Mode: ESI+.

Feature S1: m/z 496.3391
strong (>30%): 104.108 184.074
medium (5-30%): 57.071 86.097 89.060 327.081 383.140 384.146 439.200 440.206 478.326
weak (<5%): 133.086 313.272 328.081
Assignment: lysophosphatidylcholine; LPC 16:0; C24H50NO7P; [M+H]+. Retention time: 1052 s. CE 30.
Fragment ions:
  57.071 = C4H9+
  86.097 = C5H12N+
  104.108 = C5H14NO+
  184.074 = C5H15NO4P+

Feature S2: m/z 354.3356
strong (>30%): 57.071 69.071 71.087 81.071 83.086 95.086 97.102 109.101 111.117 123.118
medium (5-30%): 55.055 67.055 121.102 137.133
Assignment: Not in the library, but it fragments like FA 22:1 amide offset by +15.9949 = +O. Formula C22H43NO2, [M+H]+. The scaffold is a hypothesis. Retention time: 1090 s. CE 30.
Fragment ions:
  55.055 = C4H7+
  57.071 = C4H9+
  67.055 = C5H7+
  69.071 = C5H9+
  71.087 = C5H11+
  81.071 = C6H9+
  83.086 = C6H11+
  95.086 = C7H11+
  97.102 = C7H13+
  109.101 = C8H13+
  111.117 = C8H15+
  121.102 = C9H13+
  123.118 = C9H15+
  137.133 = C10H17+

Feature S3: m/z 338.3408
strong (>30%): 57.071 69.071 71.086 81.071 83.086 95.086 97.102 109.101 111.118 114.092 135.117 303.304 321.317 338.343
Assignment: The ion is C22H44NO+. Class: Fatty Acyls. Retention time: 1073 s. CE 30.
Fragment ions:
  57.071 = C4H9+
  69.071 = C5H9+
  71.086 = C5H11+
  81.071 = C6H9+
  83.086 = C6H11+
  95.086 = C7H11+
  97.102 = C7H13+
  109.101 = C8H13+
  111.118 = C8H15+
  114.092 = C6H12NO+
  135.117 = C10H15+
  321.317 = C22H41O+ loss of NH3
  338.343 = precursor

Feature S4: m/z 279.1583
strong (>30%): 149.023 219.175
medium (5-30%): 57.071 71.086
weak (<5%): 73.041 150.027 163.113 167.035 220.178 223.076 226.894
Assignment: C16H23O4+; most likely C16H22O4 as [M+H]+. No structure assigned. Class: Benzene and substituted derivatives. Retention time: 1043 s. CE 30.
Ranked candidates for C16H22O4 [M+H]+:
  MEHP, CCCCC(CC)COC(=O)c1ccccc1C(=O)O, p=30%
  Octyl hydrogen phthalate, CCCCCCCCOC(=O)c1ccccc1C(=O)O, p=13%
  Dibutyl phthalate, CCCCOC(=O)c1ccccc1C(=O)OCCCC, p=3%
  2-octan-2-yloxycarbonylbenzoic acid, CCCCCCC(C)OC(=O)c1ccccc1C(=O)O, p=3%
  not listed, p=51%
Fragment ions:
  57.071 = C4H9+
  71.086 = C5H11+
  149.023 = C8H5O3+

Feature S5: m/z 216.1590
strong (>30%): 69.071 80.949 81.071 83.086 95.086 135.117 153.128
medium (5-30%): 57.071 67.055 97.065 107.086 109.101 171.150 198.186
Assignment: C11H22NO3+; most likely C11H18O3 as [M+NH4]+. No structure assigned. Retention time: 1079 s. CE 30.
Fragment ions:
  57.071 = C4H9+
  67.055 = C5H7+
  69.071 = C5H9+
  81.071 = C6H9+
  83.086 = C6H11+
  95.086 = C7H11+
  97.065 = C6H9O+
  107.086 = C8H11+
  109.101 = C8H13+
  135.117 = C10H15+ loss of CH7NO3
  153.128 = C10H17O+ loss of CH5NO2

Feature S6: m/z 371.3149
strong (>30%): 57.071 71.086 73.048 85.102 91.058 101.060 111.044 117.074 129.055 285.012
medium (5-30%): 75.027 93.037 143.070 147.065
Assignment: C22H43O4+; most likely C22H42O4 as [M+H]+. No structure assigned. Retention time: 1050 s. CE 30.
Ranked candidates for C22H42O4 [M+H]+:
  Di(2-ethylhexyl) adipate, CCCCC(CC)COC(=O)CCCCC(=O)OCC(CC)CCCC, p=14%
  Dioctyl adipate, CCCCCCCCOC(=O)CCCCC(=O)OCCCCCCCC, p=5%
  6-O-(3-methylbutyl) 1-O-undecyl hexanedioate, CCCCCCCCCCCOC(=O)CCCCC(=O)OCCC(C)C, p=4%
  6-(14-methylpentadecoxy)-6-oxohexanoic acid, CC(C)CCCCCCCCCCCCCOC(=O)CCCCC(=O)O, p=4%
  not listed, p=73%
Fragment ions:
  57.071 = C4H9+
  71.086 = C5H11+
  85.102 = C6H13+
  101.060 = C5H9O2+
  111.044 = C6H7O2+
  129.055 = C6H9O3+
  143.070 = C7H11O3+
  147.065 = C6H11O4+

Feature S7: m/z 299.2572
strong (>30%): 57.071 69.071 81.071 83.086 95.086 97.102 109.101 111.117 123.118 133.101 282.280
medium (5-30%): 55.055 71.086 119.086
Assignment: The ion is C18H35O3+. Retention time: 1073 s. CE 30.
Fragment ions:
  55.055 = C4H7+
  57.071 = C4H9+
  69.071 = C5H9+
  71.086 = C5H11+
  81.071 = C6H9+
  83.086 = C6H11+
  95.086 = C7H11+
  97.102 = C7H13+
  109.101 = C8H13+
  111.117 = C8H15+
  119.086 = C9H11+
  123.118 = C9H15+

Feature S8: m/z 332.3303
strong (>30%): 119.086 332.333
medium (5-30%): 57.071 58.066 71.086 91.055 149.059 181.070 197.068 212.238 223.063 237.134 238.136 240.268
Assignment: The ion is C23H42N+. Retention time: 1043 s. CE 30.
Fragment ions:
  57.071 = C4H9+
  58.066 = C3H8N+
  71.086 = C5H11+
  91.055 = C7H7+
  119.086 = C9H11+
  212.238 = C14H30N+
  332.333 = precursor

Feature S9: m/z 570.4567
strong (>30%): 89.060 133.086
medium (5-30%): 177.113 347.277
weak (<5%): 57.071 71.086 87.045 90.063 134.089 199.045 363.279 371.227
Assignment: C29H64NO9+; most likely C29H60O9 as [M+NH4]+. No structure assigned. Class: Organooxygen compounds. Retention time: 1073 s. CE 30.
Ranked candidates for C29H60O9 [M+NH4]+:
  CCCCCCCCCCCC(C)OCCOCCOCCOCCOCCOCCOCCOCCO, p=26%
  CCCCCCCCCCCCCOCCOCCOCCOCCOCCOCCOCCOCCO, p=14%
  CCCCCCCCCCC(CC)OCCOCCOCCOCCOCCOCCOCCOCCO (in silico), p=4%
  CCCCCCC(CCCCCC)OCCOCCOCCOCCOCCOCCOCCOCCO (in silico), p=3%
  not listed, p=53%
Fragment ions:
  89.060 = C4H9O2+
  133.086 = C6H13O3+
  177.113 = C8H17O4+

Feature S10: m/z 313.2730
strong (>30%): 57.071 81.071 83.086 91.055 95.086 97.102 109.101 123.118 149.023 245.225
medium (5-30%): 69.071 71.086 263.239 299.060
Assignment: The ion is C19H37O3+. Retention time: 1047 s. CE 30.
Fragment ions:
  57.071 = C4H9+
  69.071 = C5H9+
  71.086 = C5H11+
  81.071 = C6H9+
  83.086 = C6H11+
  91.055 = C7H7+
  95.086 = C7H11+
  97.102 = C7H13+
  109.101 = C8H13+
  123.118 = C9H15+
  263.239 = C18H31O+ loss of CH6O2

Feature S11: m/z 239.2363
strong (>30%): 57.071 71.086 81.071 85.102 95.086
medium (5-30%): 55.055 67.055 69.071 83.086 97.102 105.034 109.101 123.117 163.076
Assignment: The ion is C16H31O+. Retention time: 1083 s. CE 30.
Fragment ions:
  55.055 = C4H7+
  57.071 = C4H9+
  67.055 = C5H7+
  69.071 = C5H9+
  71.086 = C5H11+
  81.071 = C6H9+
  83.086 = C6H11+
  85.102 = C6H13+
  95.086 = C7H11+
  97.102 = C7H13+
  109.101 = C8H13+
  123.117 = C9H15+

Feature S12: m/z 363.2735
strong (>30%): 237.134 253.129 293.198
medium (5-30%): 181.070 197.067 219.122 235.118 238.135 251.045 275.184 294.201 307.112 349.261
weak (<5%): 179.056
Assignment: Unassigned. Retention time: 1086 s. CE 30.

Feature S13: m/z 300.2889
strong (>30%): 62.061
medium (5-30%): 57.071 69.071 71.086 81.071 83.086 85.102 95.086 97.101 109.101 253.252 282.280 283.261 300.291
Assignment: N-acylethanolamine; NAE 16:0; C18H37NO2; [M+H]+. Retention time: 1065 s. CE 30.
Fragment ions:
  57.071 = C4H9+
  62.061 = C2H8NO+
  69.071 = C5H9+
  71.086 = C5H11+
  81.071 = C6H9+
  83.086 = C6H11+
  85.102 = C6H13+
  95.086 = C7H11+
  97.101 = C7H13+
  109.101 = C8H13+
  282.280 = C18H36NO+ loss of H2O
  300.291 = precursor

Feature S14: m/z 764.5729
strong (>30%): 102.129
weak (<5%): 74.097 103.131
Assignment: Not annotated. Retention time: 1065 s. CE 30.

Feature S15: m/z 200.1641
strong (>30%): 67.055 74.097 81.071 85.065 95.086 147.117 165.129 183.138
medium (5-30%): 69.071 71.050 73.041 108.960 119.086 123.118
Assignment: The ion is C11H22NO2+. Retention time: 1078 s. CE 30.
Fragment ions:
  67.055 = C5H7+
  69.071 = C5H9+
  71.050 = C4H7O+
  74.097 = C4H12N+
  81.071 = C6H9+
  85.065 = C5H9O+
  95.086 = C7H11+
  119.086 = C9H11+ loss of C2H11NO2
  123.118 = C9H15+ loss of C2H7NO2
  147.117 = C11H15+ loss of 2 H2O + NH3
  165.129 = C11H17O+ loss of H2O + NH3

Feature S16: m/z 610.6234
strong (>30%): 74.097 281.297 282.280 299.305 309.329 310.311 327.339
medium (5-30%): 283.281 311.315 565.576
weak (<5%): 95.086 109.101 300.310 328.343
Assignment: The ion is C38H80N3O2+. Another ion of the same compound would help confirm this. Retention time: 1085 s. CE 30.
Fragment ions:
  74.097 = C4H12N+
  281.297 = C18H37N2+
  282.280 = C18H36NO+
  309.329 = C20H41N2+
  310.311 = C20H40NO+
  327.339 = C20H43N2O+

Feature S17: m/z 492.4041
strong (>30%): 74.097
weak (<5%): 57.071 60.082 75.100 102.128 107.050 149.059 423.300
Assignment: Ion formula probably C30H54NO4+. Retention time: 1056 s. CE 30.

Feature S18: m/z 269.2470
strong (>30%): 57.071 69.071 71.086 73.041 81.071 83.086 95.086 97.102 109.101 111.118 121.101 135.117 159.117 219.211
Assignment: The ion is C17H33O2+. Retention time: 1046 s. CE 30.
Fragment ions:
  57.071 = C4H9+
  69.071 = C5H9+
  71.086 = C5H11+
  81.071 = C6H9+
  83.086 = C6H11+
  95.086 = C7H11+
  97.102 = C7H13+
  109.101 = C8H13+
  111.118 = C8H15+
  121.101 = C9H13+
  135.117 = C10H15+
  219.211 = C16H27+ loss of CH6O2

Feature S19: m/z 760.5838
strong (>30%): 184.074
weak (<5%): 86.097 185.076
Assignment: Fragments are those of a phosphatidylcholine. Mass fits PC 34:1, C42H82NO8P, as [M+H]+. Retention time: 1082 s. CE 30.
Fragment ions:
  86.097 = C5H12N+
  184.074 = C5H15NO4P+

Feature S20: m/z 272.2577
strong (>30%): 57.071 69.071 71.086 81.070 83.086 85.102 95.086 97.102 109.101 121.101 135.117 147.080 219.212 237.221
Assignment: The ion is C16H34NO2+. Class: Fatty Acyls. Retention time: 1059 s. CE 30.
Fragment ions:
  57.071 = C4H9+
  69.071 = C5H9+
  71.086 = C5H11+
  81.070 = C6H9+
  83.086 = C6H11+
  85.102 = C6H13+
  95.086 = C7H11+
  97.102 = C7H13+
  109.101 = C8H13+
  121.101 = C9H13+
  135.117 = C10H15+
  219.212 = C16H27+ loss of 2 H2O + NH3

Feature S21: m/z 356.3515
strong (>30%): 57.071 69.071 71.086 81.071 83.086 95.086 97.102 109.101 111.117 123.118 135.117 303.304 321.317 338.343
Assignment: C22H46NO2+; most likely C22H45NO2 as [M+H]+. No structure assigned. Class: Fatty Acyls. Retention time: 1071 s. CE 30.
Fragment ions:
  57.071 = C4H9+
  69.071 = C5H9+
  71.086 = C5H11+
  81.071 = C6H9+
  83.086 = C6H11+
  95.086 = C7H11+
  97.102 = C7H13+
  109.101 = C8H13+
  111.117 = C8H15+
  123.118 = C9H15+
  135.117 = C10H15+
  321.317 = C22H41O+ loss of H2O + NH3
  338.343 = C22H44NO+ loss of H2O

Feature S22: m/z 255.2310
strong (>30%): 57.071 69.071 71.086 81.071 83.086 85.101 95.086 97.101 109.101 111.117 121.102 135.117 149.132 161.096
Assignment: The ion is C16H31O2+. Retention time: 1058 s. CE 30.
Fragment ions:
  57.071 = C4H9+
  69.071 = C5H9+
  71.086 = C5H11+
  81.071 = C6H9+
  83.086 = C6H11+
  85.101 = C6H13+
  95.086 = C7H11+
  97.101 = C7H13+
  109.101 = C8H13+
  111.117 = C8H15+
  121.102 = C9H13+
  135.117 = C10H15+

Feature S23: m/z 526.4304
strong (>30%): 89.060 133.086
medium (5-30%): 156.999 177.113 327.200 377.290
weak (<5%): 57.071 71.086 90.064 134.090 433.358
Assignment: C27H60NO8+; most likely C27H56O8 as [M+NH4]+. No structure assigned. Class: Organooxygen compounds. Retention time: 1061 s. CE 30.
Ranked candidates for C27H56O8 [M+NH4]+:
  CCCCCCCCCCCCCOCCOCCOCCOCCOCCOCCOCCO, p=19%
  CCCCCCCCCCCC(C)OCCOCCOCCOCCOCCOCCOCCO (in silico), p=10%
  not listed, p=71%
Fragment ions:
  156.999 = C2H5O8+

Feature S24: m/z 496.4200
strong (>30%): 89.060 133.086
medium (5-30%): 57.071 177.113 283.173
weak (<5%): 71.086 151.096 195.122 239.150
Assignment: C26H58NO7+; most likely C26H54O7 as [M+NH4]+. No structure assigned. Retention time: 1097 s. CE 30.
Ranked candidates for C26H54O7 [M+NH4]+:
  3,6,9,12,15,18-Hexaoxadotriacontan-1-ol, CCCCCCCCCCCCCCOCCOCCOCCOCCOCCOCCO, p=30%
  CCCCCCCCCCCCC(C)OCCOCCOCCOCCOCCOCCO (in silico), p=7%
  not listed, p=63%
Fragment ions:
  57.071 = C4H9+
  239.150 = C10H23O6+

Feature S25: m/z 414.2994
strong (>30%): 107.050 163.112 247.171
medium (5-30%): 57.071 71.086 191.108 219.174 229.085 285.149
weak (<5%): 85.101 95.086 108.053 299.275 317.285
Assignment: The ion is C26H40NO3+. Retention time: 1050 s. CE 30.
Fragment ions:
  57.071 = C4H9+
  71.086 = C5H11+
  85.101 = C6H13+
  95.086 = C7H11+
  107.050 = C7H7O+
  163.112 = C11H15O+
  191.108 = C12H15O2+
  247.171 = C16H23O2+
  285.149 = C18H21O3+
  299.275 = C22H35+
  317.285 = C22H37O+ loss of C4H3NO2

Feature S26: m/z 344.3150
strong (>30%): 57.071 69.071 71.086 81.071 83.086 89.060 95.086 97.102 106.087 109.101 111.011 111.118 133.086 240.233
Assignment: The ion is C20H42NO3+. Retention time: 1059 s. CE 30.
Fragment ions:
  57.071 = C4H9+
  69.071 = C5H9+
  71.086 = C5H11+
  81.071 = C6H9+
  83.086 = C6H11+
  95.086 = C7H11+
  97.102 = C7H13+
  109.101 = C8H13+
  111.118 = C8H15+
  240.233 = C15H30NO+

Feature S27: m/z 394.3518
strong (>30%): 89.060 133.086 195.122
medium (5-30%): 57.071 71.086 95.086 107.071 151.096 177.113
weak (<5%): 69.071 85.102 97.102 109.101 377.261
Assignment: C21H48NO5+; most likely C21H44O5 as [M+NH4]+. No structure assigned. Class: Organooxygen compounds. Retention time: 1060 s. CE 30.
Ranked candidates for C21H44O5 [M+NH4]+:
  2-[2-[2-(2-tridecoxyethoxy)ethoxy]ethoxy]ethanol, CCCCCCCCCCCCCOCCOCCOCCOCCO, p=13%
  2-[2-[2-(2-tridecan-7-yloxyethoxy)ethoxy]ethoxy]ethanol, CCCCCCC(CCCCCC)OCCOCCOCCOCCO, p=6%
  CCCCCCCCCCCC(C)OCCOCCOCCOCCO (in silico), p=4%
  not listed, p=77%
Fragment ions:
  57.071 = C4H9+
  69.071 = C5H9+
  71.086 = C5H11+
  85.102 = C6H13+
  95.086 = C7H11+
  107.071 = C4H11O3+
  109.101 = C8H13+

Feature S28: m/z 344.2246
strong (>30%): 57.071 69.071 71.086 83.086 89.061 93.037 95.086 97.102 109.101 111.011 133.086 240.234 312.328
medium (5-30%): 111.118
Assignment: The ion is C18H34NO3S+. Retention time: 1082 s. CE 30.
Fragment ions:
  57.071 = C4H9+
  69.071 = C5H9+
  71.086 = C5H11+
  83.086 = C6H11+
  93.037 = C3H9OS+
  95.086 = C7H11+
  97.102 = C7H13+
  109.101 = C8H13+
  111.011 = C2H7O3S+
  111.118 = C8H15+
  240.234 = C15H30NO+

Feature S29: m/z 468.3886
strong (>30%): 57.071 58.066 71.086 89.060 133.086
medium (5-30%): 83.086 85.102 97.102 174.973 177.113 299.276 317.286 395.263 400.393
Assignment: The ion is C24H54NO7+. Class: Organooxygen compounds. Retention time: 1050 s. CE 30.
Fragment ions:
  57.071 = C4H9+
  71.086 = C5H11+
  83.086 = C6H11+
  85.102 = C6H13+
  97.102 = C7H13+

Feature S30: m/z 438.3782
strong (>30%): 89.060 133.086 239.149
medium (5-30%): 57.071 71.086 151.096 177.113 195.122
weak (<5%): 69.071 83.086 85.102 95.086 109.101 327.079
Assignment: C23H52NO6+; most likely C23H48O6 as [M+NH4]+. No structure assigned. Retention time: 1061 s. CE 30.
Ranked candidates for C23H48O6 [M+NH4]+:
  2-[2-[2-[2-(2-tridecoxyethoxy)ethoxy]ethoxy]ethoxy]ethanol, CCCCCCCCCCCCCOCCOCCOCCOCCOCCO, p=22%
  CCCCCCCCCCCC(C)OCCOCCOCCOCCOCCO (in silico), p=5%
  not listed, p=73%
Fragment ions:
  57.071 = C4H9+
  69.071 = C5H9+
  71.086 = C5H11+
  85.102 = C6H13+
  109.101 = C8H13+
  151.096 = C6H15O4+
  239.149 = C10H23O6+

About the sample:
Sample origin: Homo sapiens
Acquired on: Agilent 6545 QTOF
This injection: material: breast cancer cells; extract: 80% methanol; strain: MDA-MB-231; genotype: KDM2B knockdown (shKDM2B); chromatography: Reversed phase; Agilent InfityLab Poroshell 120 SB-C18 (100 x 2.1mm, 2.7um)
Data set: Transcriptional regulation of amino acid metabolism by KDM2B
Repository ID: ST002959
